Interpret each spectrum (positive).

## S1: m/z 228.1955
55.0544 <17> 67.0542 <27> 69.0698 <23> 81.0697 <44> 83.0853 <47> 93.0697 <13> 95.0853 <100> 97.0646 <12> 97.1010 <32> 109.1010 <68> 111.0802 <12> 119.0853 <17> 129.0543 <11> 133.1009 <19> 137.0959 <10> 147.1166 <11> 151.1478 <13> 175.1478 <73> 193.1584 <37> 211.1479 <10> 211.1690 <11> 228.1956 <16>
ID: The ion is C13H26NO2+. (p = 1.00). Observed at 4.9 min.
Peak formulas, by exact mass: 55.0544: C4H7+; 67.0542: C5H7+; 69.0698: C5H9+; 81.0697: C6H9+; 83.0853: C6H11+; 93.0697: C7H9+; 95.0853: C7H11+; 97.0646: C6H9O+; 97.1010: C7H13+; 109.1010: C8H13+; 111.0802: C7H11O+; 119.0853: C9H11+; 133.1009: C10H13+; 147.1166: C11H15+; 151.1478: C11H19+; 175.1478: C13H19+; 193.1584: C13H21O+; 211.1690: C13H23O2+; 228.1956: precursor

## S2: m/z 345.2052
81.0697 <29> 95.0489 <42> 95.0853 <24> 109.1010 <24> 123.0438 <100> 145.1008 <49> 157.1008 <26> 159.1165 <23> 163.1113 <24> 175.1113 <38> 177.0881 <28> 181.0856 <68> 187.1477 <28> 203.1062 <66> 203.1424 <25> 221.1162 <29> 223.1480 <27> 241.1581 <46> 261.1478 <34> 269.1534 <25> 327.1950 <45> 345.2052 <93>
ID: The ion is C21H29O4+. (p = 1.00). Observed at 4.8 min.
Peak formulas, by exact mass: 81.0697: C6H9+; 95.0489: C6H7O+; 95.0853: C7H11+; 109.1010: C8H13+; 123.0438: C7H7O2+; 145.1008: C11H13+; 157.1008: C12H13+; 159.1165: C12H15+; 163.1113: C11H15O+; 175.1113: C12H15O+; 181.0856: C10H13O3+; 187.1477: C14H19+; 203.1062: C13H15O2+; 203.1424: C14H19O+; 221.1162: C13H17O3+; 223.1480: C17H19+; 241.1581: C17H21O+; 261.1478: C16H21O3+; 269.1534: C18H21O2+; 327.1950: C21H27O3+; 345.2052: precursor

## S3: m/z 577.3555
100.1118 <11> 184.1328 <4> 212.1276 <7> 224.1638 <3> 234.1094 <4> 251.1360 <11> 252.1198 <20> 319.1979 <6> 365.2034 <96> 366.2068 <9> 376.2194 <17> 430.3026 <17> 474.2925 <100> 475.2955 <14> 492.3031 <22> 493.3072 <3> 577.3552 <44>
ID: Ion C28H50N4NaO7+, likely [M+Na]+ of C28H50N4O7; structure open. (p = 0.94). Observed at 4.8 min.
Peak formulas, by exact mass: 100.1118: C6H14N+; 184.1328: C10H18NO2+; 212.1276: C11H18NO3+; 234.1094: C11H17NNaO3+; 251.1360: C11H20N2NaO3+; 252.1198: C11H19NNaO4+; 376.2194: C18H31N3NaO4+; 430.3026: C23H41N3NaO3+; 474.2925: C24H41N3NaO5+; 492.3031: C24H43N3NaO6+; 577.3552: precursor

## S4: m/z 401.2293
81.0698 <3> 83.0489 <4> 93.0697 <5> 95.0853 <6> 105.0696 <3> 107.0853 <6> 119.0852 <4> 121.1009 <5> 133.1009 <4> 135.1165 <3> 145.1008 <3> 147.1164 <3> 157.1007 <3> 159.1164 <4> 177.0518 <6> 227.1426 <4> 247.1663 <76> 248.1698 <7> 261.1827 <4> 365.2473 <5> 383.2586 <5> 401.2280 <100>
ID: Ion C22H34NaO5+, likely [M+Na]+ of C22H34O5; structure open. (p = 0.94). Observed at 4.8 min.
Peak formulas, by exact mass: 81.0698: C6H9+; 83.0489: C5H7O+; 93.0697: C7H9+; 95.0853: C7H11+; 105.0696: C8H9+; 107.0853: C8H11+; 119.0852: C9H11+; 121.1009: C9H13+; 133.1009: C10H13+; 135.1165: C10H15+; 145.1008: C11H13+; 147.1164: C11H15+; 159.1164: C12H15+; 177.0518: C8H10NaO3+; 227.1426: C16H19O+; 247.1663: C14H24NaO2+; 261.1827: C15H26NaO2+; 401.2280: precursor

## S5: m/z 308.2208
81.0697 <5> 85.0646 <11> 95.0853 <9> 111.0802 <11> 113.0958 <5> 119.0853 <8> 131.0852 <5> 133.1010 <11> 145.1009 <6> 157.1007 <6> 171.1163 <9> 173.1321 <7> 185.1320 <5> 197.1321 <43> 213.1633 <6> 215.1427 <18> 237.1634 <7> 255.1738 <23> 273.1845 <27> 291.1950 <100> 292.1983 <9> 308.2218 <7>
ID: The ion is C18H30NO3+. (p = 0.99). Observed at 4.9 min.
Peak formulas, by exact mass: 81.0697: C6H9+; 85.0646: C5H9O+; 95.0853: C7H11+; 111.0802: C7H11O+; 113.0958: C7H13O+; 119.0853: C9H11+; 131.0852: C10H11+; 133.1010: C10H13+; 145.1009: C11H13+; 157.1007: C12H13+; 173.1321: C13H17+; 197.1321: C15H17+; 213.1633: C16H21+; 215.1427: C15H19O+; 237.1634: C18H21+; 255.1738: C18H23O+; 273.1845: C18H25O2+; 291.1950: C18H27O3+; 308.2218: precursor

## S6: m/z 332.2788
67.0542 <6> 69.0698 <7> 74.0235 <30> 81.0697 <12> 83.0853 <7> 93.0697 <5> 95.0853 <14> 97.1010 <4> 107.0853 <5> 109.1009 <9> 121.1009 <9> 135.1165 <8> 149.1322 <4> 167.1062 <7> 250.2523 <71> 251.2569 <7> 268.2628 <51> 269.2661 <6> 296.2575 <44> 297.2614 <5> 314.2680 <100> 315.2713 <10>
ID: Ion C18H38NO4+, likely [M+H]+ of C18H37NO4; structure open. (p = 1.00). Observed at 4.8 min.
Structure candidates for C18H37NO4 [M+H]+, most likely first: 0.10 Simplifungin, CCCCCCC(O)CCCCCCCCC(O)C(N)C(=O)O; 0.03 CCCCCCCCCCCCCC(O)CC(O)C(N)C(=O)O (in silico); 0.87 other
Peak formulas, by exact mass: 67.0542: C5H7+; 69.0698: C5H9+; 74.0235: C2H4NO2+; 81.0697: C6H9+; 83.0853: C6H11+; 93.0697: C7H9+; 95.0853: C7H11+; 97.1010: C7H13+; 107.0853: C8H11+; 109.1009: C8H13+; 121.1009: C9H13+; 135.1165: C10H15+; 167.1062: C10H15O2+; 250.2523: C17H32N+; 268.2628: C17H34NO+; 296.2575: C18H34NO2+; 314.2680: C18H36NO3+

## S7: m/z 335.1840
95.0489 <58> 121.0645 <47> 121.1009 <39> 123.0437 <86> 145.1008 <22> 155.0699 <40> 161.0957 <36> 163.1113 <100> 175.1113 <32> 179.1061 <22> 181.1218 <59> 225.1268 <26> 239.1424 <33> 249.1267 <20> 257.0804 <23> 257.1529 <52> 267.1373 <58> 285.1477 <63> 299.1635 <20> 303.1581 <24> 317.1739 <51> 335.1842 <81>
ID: The ion is C19H27O5+. (p = 1.00). Observed at 4.8 min.
Peak formulas, by exact mass: 95.0489: C6H7O+; 121.0645: C8H9O+; 121.1009: C9H13+; 123.0437: C7H7O2+; 145.1008: C11H13+; 155.0699: C8H11O3+; 161.0957: C11H13O+; 163.1113: C11H15O+; 175.1113: C12H15O+; 179.1061: C11H15O2+; 181.1218: C11H17O2+; 225.1268: C16H17O+; 239.1424: C17H19O+; 249.1267: C18H17O+; 257.1529: C17H21O2+; 267.1373: C18H19O2+; 285.1477: C18H21O3+; 299.1635: C19H23O3+; 303.1581: C18H23O4+; 317.1739: C19H25O4+; 335.1842: precursor

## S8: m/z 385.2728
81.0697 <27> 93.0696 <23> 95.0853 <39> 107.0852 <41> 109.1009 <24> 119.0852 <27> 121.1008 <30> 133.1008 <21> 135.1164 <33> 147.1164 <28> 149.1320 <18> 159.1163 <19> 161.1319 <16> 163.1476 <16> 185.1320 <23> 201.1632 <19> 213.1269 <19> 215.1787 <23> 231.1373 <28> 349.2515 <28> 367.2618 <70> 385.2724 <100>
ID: The ion is C25H37O3+. (p = 1.00). Observed at 4.9 min.
Peak formulas, by exact mass: 81.0697: C6H9+; 93.0696: C7H9+; 95.0853: C7H11+; 107.0852: C8H11+; 109.1009: C8H13+; 119.0852: C9H11+; 121.1008: C9H13+; 133.1008: C10H13+; 135.1164: C10H15+; 147.1164: C11H15+; 149.1320: C11H17+; 159.1163: C12H15+; 161.1319: C12H17+; 163.1476: C12H19+; 185.1320: C14H17+; 201.1632: C15H21+; 213.1269: C15H17O+; 215.1787: C16H23+; 231.1373: C15H19O2+; 349.2515: C25H33O+; 367.2618: C25H35O2+; 385.2724: precursor

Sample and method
Organism or sample type: Alternaria
Instrument: Q Exactive
Preparation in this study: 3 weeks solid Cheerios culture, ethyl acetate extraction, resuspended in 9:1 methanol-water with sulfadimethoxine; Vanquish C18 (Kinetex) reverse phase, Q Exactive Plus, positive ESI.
Time: 3 weeks
Material: fungal culture extract
Method: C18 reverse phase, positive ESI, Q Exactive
Extract: ethyl acetate
Study: Chemical and Genetic Fungal Diversity
